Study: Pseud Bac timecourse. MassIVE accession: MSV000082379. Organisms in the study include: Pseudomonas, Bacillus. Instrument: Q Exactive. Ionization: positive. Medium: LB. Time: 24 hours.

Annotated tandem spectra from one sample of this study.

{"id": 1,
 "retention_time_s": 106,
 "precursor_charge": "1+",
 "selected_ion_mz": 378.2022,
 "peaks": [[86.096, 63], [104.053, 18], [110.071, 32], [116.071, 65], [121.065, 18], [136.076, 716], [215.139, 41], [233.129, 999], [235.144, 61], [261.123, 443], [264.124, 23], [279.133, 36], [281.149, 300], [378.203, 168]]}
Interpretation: Ion C19H28N3O5+, likely [M+H]+ of C19H27N3O5; structure open.
Structure candidates for C19H27N3O5 [M+H]+, most likely first: 48% Pro-Tyr-Val, CC(C)C(NC(=O)C(Cc1ccc(O)cc1)NC(=O)C1CCCN1)C(=O)O; 52% other
Annotated peaks: 86.096 C5H12N+; 116.071 C5H10NO2+; 136.076 C8H10NO+; 215.139 C10H19N2O3+; 233.129 C13H17N2O2+; 235.144 C13H19N2O2+; 261.123 C14H17N2O3+; 281.149 C14H21N2O4+ (C5H7NO lost); 378.203 C19H28N3O5+ (precursor)

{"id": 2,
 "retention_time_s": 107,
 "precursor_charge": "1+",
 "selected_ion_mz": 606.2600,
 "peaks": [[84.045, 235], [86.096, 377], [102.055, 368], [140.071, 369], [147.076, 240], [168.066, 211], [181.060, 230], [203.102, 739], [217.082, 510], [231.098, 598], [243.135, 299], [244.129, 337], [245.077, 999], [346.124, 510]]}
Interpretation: Ion C24H40N5O13+, likely [M+H]+ of C24H39N5O13; structure open.
Annotated peaks: 84.045 C4H6NO+; 86.096 C5H12N+; 102.055 C4H8NO2+; 140.071 C7H10NO2+; 147.076 C5H11N2O3+; 168.066 C8H10NO3+; 181.060 C8H9N2O3+; 203.102 C8H15N2O4+; 217.082 C8H13N2O5+; 231.098 C9H15N2O5+; 243.135 C11H19N2O4+; 244.129 C10H18N3O4+; 245.077 C9H13N2O6+; 346.124 C13H20N3O8+

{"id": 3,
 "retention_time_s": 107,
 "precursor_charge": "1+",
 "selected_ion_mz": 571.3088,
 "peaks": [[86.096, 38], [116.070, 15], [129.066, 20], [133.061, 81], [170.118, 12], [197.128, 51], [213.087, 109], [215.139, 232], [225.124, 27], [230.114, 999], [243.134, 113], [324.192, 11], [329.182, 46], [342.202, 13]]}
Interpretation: Ion C25H43N6O9+, likely [M+H]+ of C25H42N6O9; structure open. Likely class: Polypeptides.
Structure candidates for C25H42N6O9 [M+H]+, most likely first: 49% CCC(C)C(NC(=O)C(N)CCC(=O)O)C(=O)NC(C(=O)N1CCCC1C(=O)NC(CC(N)=O)C(=O)O)C(C)C; 51% other
Annotated peaks: 133.061 C4H9N2O3+; 197.128 C10H17N2O2+; 213.087 C9H13N2O4+; 215.139 C10H19N2O3+; 230.114 C9H16N3O4+; 243.134 C11H19N2O4+

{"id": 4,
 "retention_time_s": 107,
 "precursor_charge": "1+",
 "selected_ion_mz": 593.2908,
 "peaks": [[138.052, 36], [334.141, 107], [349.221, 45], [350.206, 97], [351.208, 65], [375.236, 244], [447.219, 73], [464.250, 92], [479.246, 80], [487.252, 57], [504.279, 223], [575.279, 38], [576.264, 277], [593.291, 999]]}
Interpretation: Ion C25H42N6NaO9+, likely [M+Na]+ of C25H42N6O9; structure open.
Annotated peaks: 138.052 C5H9NNaO2+; 334.141 C16H20N3O5+; 351.208 C22H27N2O2+; 504.279 C23H39N5NaO6+ (C2H3NO3 lost); 575.279 C25H40N6NaO8+ (H2O lost); 576.264 C25H39N5NaO9+ (NH3 lost); 593.291 C25H42N6NaO9+ (precursor)

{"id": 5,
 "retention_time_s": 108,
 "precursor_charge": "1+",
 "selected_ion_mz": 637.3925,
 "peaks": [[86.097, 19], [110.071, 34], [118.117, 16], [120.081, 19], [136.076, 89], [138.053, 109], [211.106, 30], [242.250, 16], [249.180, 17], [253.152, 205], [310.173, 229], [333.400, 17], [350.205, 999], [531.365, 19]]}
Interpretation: Not annotated.

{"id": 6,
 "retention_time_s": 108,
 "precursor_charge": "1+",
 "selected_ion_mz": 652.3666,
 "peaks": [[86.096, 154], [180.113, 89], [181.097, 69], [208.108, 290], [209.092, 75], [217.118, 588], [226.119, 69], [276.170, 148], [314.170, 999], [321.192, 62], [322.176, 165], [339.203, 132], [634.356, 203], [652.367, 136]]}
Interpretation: Ion C30H50N7O9+, likely [M+H]+ of C30H49N7O9; structure open. Likely class: Polypeptides.
Structure candidates for C30H49N7O9 [M+H]+, most likely first: 16% CC(C)CC(NC(=O)C1CCCN1C(=O)C(N)CCC(N)=O)C(=O)N1CCCC1C(=O)N1CCCC1C(=O)NC(C(=O)O)C(C)O (in silico); 84% other
Annotated peaks: 86.096 C5H12N+; 180.113 C9H14N3O+; 181.097 C9H13N2O2+; 208.108 C10H14N3O2+; 209.092 C10H13N2O3+; 217.118 C9H17N2O4+; 226.119 C10H16N3O3+; 276.170 C15H22N3O2+; 314.170 C14H24N3O5+; 322.176 C16H24N3O4+; 634.356 C30H48N7O8+ (H2O lost); 652.367 C30H50N7O9+ (precursor)

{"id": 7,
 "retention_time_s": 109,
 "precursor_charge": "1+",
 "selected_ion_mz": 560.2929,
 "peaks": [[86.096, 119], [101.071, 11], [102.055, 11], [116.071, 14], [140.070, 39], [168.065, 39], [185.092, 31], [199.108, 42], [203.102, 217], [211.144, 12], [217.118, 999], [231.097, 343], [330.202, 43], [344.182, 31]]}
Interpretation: Ion C24H42N5O10+, likely [M+H]+ of C24H41N5O10; structure open. Likely class: Polypeptides.
Structure candidates for C24H41N5O10 [M+H]+, most likely first: 12% CCC(C)C(NC(=O)C(CCC(=O)O)NC(=O)C(N)C(C)O)C(=O)N1CCCC1C(=O)NC(C(=O)O)C(C)O (in silico); 7% CC(C)CC(NC(=O)C(CCC(=O)O)NC(=O)C(N)C(C)O)C(=O)N1CCCC1C(=O)NC(C(=O)O)C(C)O (in silico); 81% other
Annotated peaks: 86.096 C5H12N+; 199.108 C9H15N2O3+; 203.102 C8H15N2O4+; 217.118 C9H17N2O4+; 231.097 C9H15N2O5+; 330.202 C15H28N3O5+

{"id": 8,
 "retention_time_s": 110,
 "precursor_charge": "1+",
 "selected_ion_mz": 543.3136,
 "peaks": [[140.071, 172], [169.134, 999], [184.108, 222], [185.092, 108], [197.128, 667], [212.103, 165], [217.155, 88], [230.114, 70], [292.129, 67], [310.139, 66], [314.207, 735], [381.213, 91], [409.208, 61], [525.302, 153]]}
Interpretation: Ion C24H43N6O8+, likely [M+H]+ of C24H42N6O8; structure open. Likely class: Polypeptides.
Structure candidates for C24H42N6O8 [M+H]+, most likely first: 18% CC(C)C(NC(=O)C(NC(=O)C1CCCN1C(=O)C(NC(=O)C(N)CCC(N)=O)C(C)O)C(C)C)C(=O)O (in silico); 82% other
Annotated peaks: 140.071 C7H10NO2+; 169.134 C9H17N2O+; 184.108 C8H14N3O2+; 185.092 C8H13N2O3+; 197.128 C10H17N2O2+; 212.103 C9H14N3O3+; 217.155 C10H21N2O3+; 230.114 C9H16N3O4+; 292.129 C14H18N3O4+; 310.139 C14H20N3O5+; 314.207 C15H28N3O4+; 381.213 C18H29N4O5+; 409.208 C19H29N4O6+; 525.302 C24H41N6O7+ (H2O lost)

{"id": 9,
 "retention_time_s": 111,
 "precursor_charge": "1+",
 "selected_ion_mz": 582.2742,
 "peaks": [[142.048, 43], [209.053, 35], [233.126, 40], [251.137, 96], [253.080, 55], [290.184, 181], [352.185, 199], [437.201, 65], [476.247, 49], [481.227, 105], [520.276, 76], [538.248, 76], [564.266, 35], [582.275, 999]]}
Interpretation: Ion C24H41N5NaO10+, likely [M+Na]+ of C24H41N5O10; structure open.
Annotated peaks: 142.048 C4H9NNaO3+; 209.053 C7H10N2NaO4+; 233.126 C11H18N2NaO2+; 251.137 C11H20N2NaO3+; 253.080 C9H14N2NaO5+; 352.185 C15H27N3NaO5+; 481.227 C20H34N4NaO8+; 520.276 C23H39N5NaO7+ (CH2O3 lost); 538.248 C22H37N5NaO9+ (C2H4O lost); 564.266 C24H39N5NaO9+ (H2O lost); 582.275 C24H41N5NaO10+ (precursor)

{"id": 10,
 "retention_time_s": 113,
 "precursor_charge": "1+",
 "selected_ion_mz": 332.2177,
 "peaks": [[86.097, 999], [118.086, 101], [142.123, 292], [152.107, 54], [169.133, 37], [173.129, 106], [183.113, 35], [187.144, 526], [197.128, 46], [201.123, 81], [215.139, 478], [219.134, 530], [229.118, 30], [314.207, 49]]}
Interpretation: Ion C15H30N3O5+, likely [M+H]+ of C15H29N3O5; structure open. Likely class: Polypeptides.
Structure candidates for C15H29N3O5 [M+H]+, most likely first: 28% Ile-Thr-Val, CCC(C)C(N)C(=O)NC(C(=O)NC(C(=O)O)C(C)C)C(C)O; 18% Leu-Thr-Val, CC(C)CC(N)C(=O)NC(C(=O)NC(C(=O)O)C(C)C)C(C)O; 54% other
Annotated peaks: 86.097 C5H12N+; 118.086 C5H12NO2+; 142.123 C8H16NO+; 152.107 C9H14NO+; 173.129 C8H17N2O2+; 187.144 C9H19N2O2+; 197.128 C10H17N2O2+; 201.123 C9H17N2O3+; 215.139 C10H19N2O3+; 219.134 C9H19N2O4+; 314.207 C15H28N3O4+ (H2O lost)

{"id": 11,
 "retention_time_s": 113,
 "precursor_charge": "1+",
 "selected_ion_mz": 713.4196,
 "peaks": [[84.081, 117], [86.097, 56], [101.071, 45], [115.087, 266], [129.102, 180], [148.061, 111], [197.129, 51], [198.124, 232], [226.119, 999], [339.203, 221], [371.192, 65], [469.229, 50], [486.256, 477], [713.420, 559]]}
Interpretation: Ion C32H57N8O10+, likely [M+H]+ of C32H56N8O10; structure open.
Annotated peaks: 84.081 C5H10N+; 86.097 C5H12N+; 101.071 C4H9N2O+; 115.087 C5H11N2O+; 129.102 C6H13N2O+; 148.061 C5H10NO4+; 197.129 C10H17N2O2+; 198.124 C9H16N3O2+; 226.119 C10H16N3O3+; 469.229 C21H33N4O8+; 486.256 C21H36N5O8+; 713.420 C32H57N8O10+ (precursor)

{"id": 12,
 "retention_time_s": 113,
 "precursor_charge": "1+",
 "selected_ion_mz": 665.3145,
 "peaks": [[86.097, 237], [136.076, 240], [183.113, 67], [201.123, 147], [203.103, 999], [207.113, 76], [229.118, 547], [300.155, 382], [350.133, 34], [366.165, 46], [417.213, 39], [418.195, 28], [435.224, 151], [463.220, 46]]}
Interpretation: Ion C30H45N6O11+, likely [M+H]+ of C30H44N6O11; structure open. Likely class: Polypeptides.
Structure candidates for C30H44N6O11 [M+H]+, most likely first: 17% CC(C)CC(N)C(=O)NC(CC(=O)O)C(=O)NC(C)C(=O)NC(Cc1ccc(O)cc1)C(=O)N1CCCC1C(=O)NC(CO)C(=O)O (in silico); 83% other
Annotated peaks: 86.097 C5H12N+; 136.076 C8H10NO+; 183.113 C9H15N2O2+; 201.123 C9H17N2O3+; 203.103 C8H15N2O4+; 207.113 C11H15N2O2+; 229.118 C10H17N2O4+; 300.155 C13H22N3O5+; 366.165 C17H24N3O6+

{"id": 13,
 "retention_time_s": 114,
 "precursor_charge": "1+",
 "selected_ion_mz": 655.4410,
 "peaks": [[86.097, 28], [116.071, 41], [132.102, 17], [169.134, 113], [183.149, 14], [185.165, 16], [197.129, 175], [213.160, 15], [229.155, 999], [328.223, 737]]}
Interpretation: The ion is C32H59N6O8+.
Annotated peaks: 116.071 C5H10NO2+; 169.134 C9H17N2O+; 197.129 C10H17N2O2+; 229.155 C11H21N2O3+; 328.223 C16H30N3O4+

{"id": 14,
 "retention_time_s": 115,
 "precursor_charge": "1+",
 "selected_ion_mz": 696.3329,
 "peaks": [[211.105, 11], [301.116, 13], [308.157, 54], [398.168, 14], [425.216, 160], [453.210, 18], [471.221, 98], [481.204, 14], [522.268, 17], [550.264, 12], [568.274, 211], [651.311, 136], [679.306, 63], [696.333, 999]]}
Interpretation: Ion C32H47N7NaO9+, likely [M+Na]+ of C32H47N7O9; structure open.
Structure candidates for C32H47N7O9 [M+Na]+, most likely first: 43% CC(N)C(=O)NC(C(=O)N1CCCC1C(=O)NC(Cc1ccc(O)cc1)C(=O)N1CCCC1C(=O)NC(CCC(N)=O)C(=O)O)C(C)C; 5% CC(=O)NCCCCC(N)C(=O)N1CCCC1C(=O)NC(Cc1ccc(O)cc1)C(=O)N1CCCC1C(=O)NC(CCC(N)=O)C(=O)O (in silico); 52% other
Annotated peaks: 211.105 C8H16N2NaO3+; 651.311 C31H44N6NaO8+ (CH3NO lost); 679.306 C32H44N6NaO9+ (NH3 lost); 696.333 C32H47N7NaO9+ (precursor)

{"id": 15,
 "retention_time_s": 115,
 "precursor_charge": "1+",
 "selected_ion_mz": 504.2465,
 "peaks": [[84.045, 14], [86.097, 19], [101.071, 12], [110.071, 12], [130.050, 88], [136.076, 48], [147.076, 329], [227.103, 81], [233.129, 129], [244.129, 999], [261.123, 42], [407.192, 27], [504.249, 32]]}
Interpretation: The ion is C24H34N5O7+. Likely class: Polypeptides.
Annotated peaks: 130.050 C5H8NO3+; 136.076 C8H10NO+; 147.076 C5H11N2O3+; 227.103 C10H15N2O4+; 233.129 C13H17N2O2+; 244.129 C10H18N3O4+; 261.123 C14H17N2O3+; 504.249 C24H34N5O7+ (precursor)

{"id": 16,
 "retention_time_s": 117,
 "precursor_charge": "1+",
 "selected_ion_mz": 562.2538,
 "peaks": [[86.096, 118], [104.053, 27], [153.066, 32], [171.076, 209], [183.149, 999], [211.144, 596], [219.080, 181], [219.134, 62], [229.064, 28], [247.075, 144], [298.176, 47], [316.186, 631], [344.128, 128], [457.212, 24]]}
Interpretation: Ion C23H40N5O9S+, likely [M+H]+ of C23H39N5O9S; structure open. Likely class: Polypeptides.
Structure candidates for C23H39N5O9S [M+H]+, most likely first: 11% CCC(C)C(NC(=O)C1CCCN1C(=O)C(CCSC)NC(=O)C(N)CC(=O)O)C(=O)NC(CO)C(=O)O (in silico); 6% CSCCC(NC(=O)C(N)CC(=O)O)C(=O)N1CCCC1C(=O)NC(CC(C)C)C(=O)NC(CO)C(=O)O (in silico); 83% other
Annotated peaks: 86.096 C5H12N+; 171.076 C7H11N2O3+; 183.149 C10H19N2O+; 211.144 C11H19N2O2+; 219.134 C9H19N2O4+; 298.176 C14H24N3O4+; 316.186 C14H26N3O5+; 344.128 C14H22N3O5S+

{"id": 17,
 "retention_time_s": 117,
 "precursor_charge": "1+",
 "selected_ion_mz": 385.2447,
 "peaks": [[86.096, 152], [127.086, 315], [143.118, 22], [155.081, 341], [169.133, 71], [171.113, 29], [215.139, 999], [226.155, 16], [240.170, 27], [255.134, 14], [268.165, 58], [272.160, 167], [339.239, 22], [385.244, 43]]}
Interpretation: Ion C18H33N4O5+, likely [M+H]+ of C18H32N4O5; structure open.
Structure candidates for C18H32N4O5 [M+H]+, most likely first: 11% CCC(C)C(N)C(=O)NCC(=O)N1CCCC1C(=O)NC(C(=O)O)C(C)C (in silico); 11% CC(C)CC(N)C(=O)NCC(=O)N1CCCC1C(=O)NC(C(=O)O)C(C)C (in silico); 78% other
Annotated peaks: 86.096 C5H12N+; 127.086 C6H11N2O+; 155.081 C7H11N2O2+; 169.133 C9H17N2O+; 215.139 C10H19N2O3+; 268.165 C13H22N3O3+; 272.160 C12H22N3O4+; 385.244 C18H33N4O5+ (precursor)

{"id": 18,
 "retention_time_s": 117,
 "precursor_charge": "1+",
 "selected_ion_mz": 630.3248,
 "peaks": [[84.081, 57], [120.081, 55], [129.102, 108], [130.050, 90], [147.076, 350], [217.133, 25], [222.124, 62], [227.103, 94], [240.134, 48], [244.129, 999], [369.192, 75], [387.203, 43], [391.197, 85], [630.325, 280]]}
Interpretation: Ion C30H44N7O8+, likely [M+H]+ of C30H43N7O8; structure open. Likely class: Polypeptides.
Structure candidates for C30H43N7O8 [M+H]+, most likely first: 23% NCCCCC(NC(=O)C1CCC(=O)N1)C(=O)NC(Cc1ccccc1)C(=O)N1CCCC1C(=O)NC(CCC(N)=O)C(=O)O (in silico); 77% other
Annotated peaks: 84.081 C5H10N+; 120.081 C8H10N+; 129.102 C6H13N2O+; 130.050 C5H8NO3+; 147.076 C5H11N2O3+; 222.124 C11H16N3O2+; 227.103 C10H15N2O4+; 240.134 C11H18N3O3+; 244.129 C10H18N3O4+; 391.197 C19H27N4O5+; 630.325 C30H44N7O8+ (precursor)

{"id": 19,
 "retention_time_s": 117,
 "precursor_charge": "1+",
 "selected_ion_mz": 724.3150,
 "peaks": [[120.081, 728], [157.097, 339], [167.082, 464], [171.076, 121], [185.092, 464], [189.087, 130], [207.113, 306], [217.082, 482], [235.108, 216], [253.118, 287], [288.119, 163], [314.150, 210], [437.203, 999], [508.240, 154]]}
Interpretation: Ion C31H46N7O13+, likely [M+H]+ of C31H45N7O13; structure open.
Annotated peaks: 120.081 C8H10N+; 157.097 C7H13N2O2+; 167.082 C8H11N2O2+; 171.076 C7H11N2O3+; 185.092 C8H13N2O3+; 189.087 C7H13N2O4+; 207.113 C11H15N2O2+; 217.082 C8H13N2O5+; 235.108 C12H15N2O3+; 253.118 C12H17N2O4+; 288.119 C11H18N3O6+; 314.150 C17H20N3O3+

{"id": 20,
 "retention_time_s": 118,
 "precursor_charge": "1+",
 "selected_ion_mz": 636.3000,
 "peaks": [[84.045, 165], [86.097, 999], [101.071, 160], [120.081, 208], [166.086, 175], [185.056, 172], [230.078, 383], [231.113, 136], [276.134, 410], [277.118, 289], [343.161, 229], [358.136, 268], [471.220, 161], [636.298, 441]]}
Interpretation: Ion C28H42N7O10+, likely [M+H]+ of C28H41N7O10; structure open.
Structure candidates for C28H41N7O10 [M+H]+, most likely first: 13% CCC(C)C(N)C(=O)NC(CC(N)=O)C(=O)NC(CC(=O)O)C(=O)NC(CCC(N)=O)C(=O)NC(Cc1ccccc1)C(=O)O (in silico); 87% other
Annotated peaks: 84.045 C4H6NO+; 86.097 C5H12N+; 101.071 C4H9N2O+; 120.081 C8H10N+; 166.086 C9H12NO2+; 185.056 C7H9N2O4+; 231.113 C13H15N2O2+; 276.134 C14H18N3O3+; 277.118 C14H17N2O4+; 358.136 C13H20N5O7+; 471.220 C19H31N6O8+; 636.298 C28H42N7O10+ (precursor)
